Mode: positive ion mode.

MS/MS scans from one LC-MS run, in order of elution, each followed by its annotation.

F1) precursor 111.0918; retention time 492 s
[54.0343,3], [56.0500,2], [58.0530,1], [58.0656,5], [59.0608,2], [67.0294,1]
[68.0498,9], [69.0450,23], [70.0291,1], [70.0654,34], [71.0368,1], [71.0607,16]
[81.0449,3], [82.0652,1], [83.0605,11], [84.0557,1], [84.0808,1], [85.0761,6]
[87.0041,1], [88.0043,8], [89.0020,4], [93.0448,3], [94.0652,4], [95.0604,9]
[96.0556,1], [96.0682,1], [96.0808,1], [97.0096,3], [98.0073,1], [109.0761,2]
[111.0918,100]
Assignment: The ion is C6H11N2+. Confidence 1.00.
Peaks:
  54.0343 = C3H4N+ loss of C3H7N
  56.0500 = C3H6N+ loss of C3H5N
  58.0656 = C3H8N+ loss of C3H3N
  59.0608 = C2H7N2+ loss of C4H4
  68.0498 = C4H6N+ loss of C2H5N
  69.0450 = C3H5N2+ loss of C3H6
  70.0654 = C4H8N+ loss of C2H3N
  71.0607 = C3H7N2+ loss of C3H4
  81.0449 = C4H5N2+ loss of C2H6
  83.0605 = C4H7N2+ loss of C2H4
  84.0808 = C5H10N+ loss of HCN
  85.0761 = C4H9N2+ loss of C2H2
  94.0652 = C6H8N+ loss of NH3
  95.0604 = C5H7N2+ loss of CH4
  111.0918 = C6H11N2+ (precursor)

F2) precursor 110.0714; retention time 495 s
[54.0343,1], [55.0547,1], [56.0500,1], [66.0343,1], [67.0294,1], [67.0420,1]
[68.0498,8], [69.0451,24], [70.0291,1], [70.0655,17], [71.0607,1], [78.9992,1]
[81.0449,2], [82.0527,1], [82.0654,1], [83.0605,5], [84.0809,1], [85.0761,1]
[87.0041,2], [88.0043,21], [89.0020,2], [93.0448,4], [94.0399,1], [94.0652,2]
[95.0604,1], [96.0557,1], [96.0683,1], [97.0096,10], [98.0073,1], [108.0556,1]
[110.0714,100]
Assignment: The ion is C5H8N3+. Confidence 1.00.
Peaks:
  68.0498 = C4H6N+ loss of CH2N2
  69.0451 = C3H5N2+ loss of C2H3N
  70.0655 = C4H8N+ loss of CN2
  71.0607 = C3H7N2+ loss of C2HN
  81.0449 = C4H5N2+ loss of CH3N
  83.0605 = C4H7N2+ loss of HCN
  93.0448 = C5H5N2+ loss of NH3
  110.0714 = C5H8N3+ (precursor)

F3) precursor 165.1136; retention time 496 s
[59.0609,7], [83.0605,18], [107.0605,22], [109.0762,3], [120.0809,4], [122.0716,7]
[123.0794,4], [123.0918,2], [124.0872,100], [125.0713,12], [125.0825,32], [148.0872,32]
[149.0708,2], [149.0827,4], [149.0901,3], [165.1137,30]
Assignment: The ion is C8H13N4+. Confidence 1.00.
Peaks:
  59.0609 = C2H7N2+
  83.0605 = C4H7N2+ loss of C4H6N2
  107.0605 = C6H7N2+ loss of C2H6N2
  122.0716 = C6H8N3+ loss of C2H5N
  124.0872 = C6H10N3+ loss of C2H3N
  125.0825 = C5H9N4+ loss of C3H4
  148.0872 = C8H10N3+ loss of NH3
  165.1137 = C8H13N4+ (precursor)

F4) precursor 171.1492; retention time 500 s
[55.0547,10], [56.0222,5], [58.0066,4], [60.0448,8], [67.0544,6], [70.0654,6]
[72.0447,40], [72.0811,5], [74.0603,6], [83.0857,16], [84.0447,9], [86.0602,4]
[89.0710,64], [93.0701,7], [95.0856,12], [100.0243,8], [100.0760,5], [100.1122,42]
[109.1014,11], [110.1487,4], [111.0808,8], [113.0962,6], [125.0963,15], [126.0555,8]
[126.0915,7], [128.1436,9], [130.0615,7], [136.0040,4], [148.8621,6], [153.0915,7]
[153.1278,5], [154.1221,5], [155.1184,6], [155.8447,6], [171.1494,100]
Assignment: Likely formula C9H18N2O ([M+H]+, ion C9H19N2O+). Confidence 0.84.
Peaks:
  55.0547 = C4H7+
  60.0448 = C2H6NO+
  67.0544 = C5H7+
  70.0654 = C4H8N+
  72.0447 = C3H6NO+ loss of C6H13N
  72.0811 = C4H10N+ loss of C5H9NO
  74.0603 = C3H8NO+ loss of C6H11N
  83.0857 = C6H11+ loss of C3H8N2O
  84.0447 = C4H6NO+ loss of C5H13N
  86.0602 = C4H8NO+ loss of C5H11N
  89.0710 = C3H9N2O+ loss of C6H10
  93.0701 = C7H9+ loss of C2H10N2O
  95.0856 = C7H11+ loss of C2H8N2O
  100.0760 = C5H10NO+ loss of C4H9N
  100.1122 = C6H14N+ loss of C3H5NO
  109.1014 = C8H13+ loss of CH6N2O
  111.0808 = C7H11O+ loss of C2H8N2
  113.0962 = C7H13O+ loss of C2H6N2
  125.0963 = C8H13O+ loss of CH6N2
  126.0915 = C7H12NO+ loss of C2H7N
  128.1436 = C8H18N+ loss of HNCO
  154.1221 = C9H16NO+ loss of NH3
  155.1184 = C8H15N2O+ loss of CH4
  171.1494 = C9H19N2O+ (precursor)
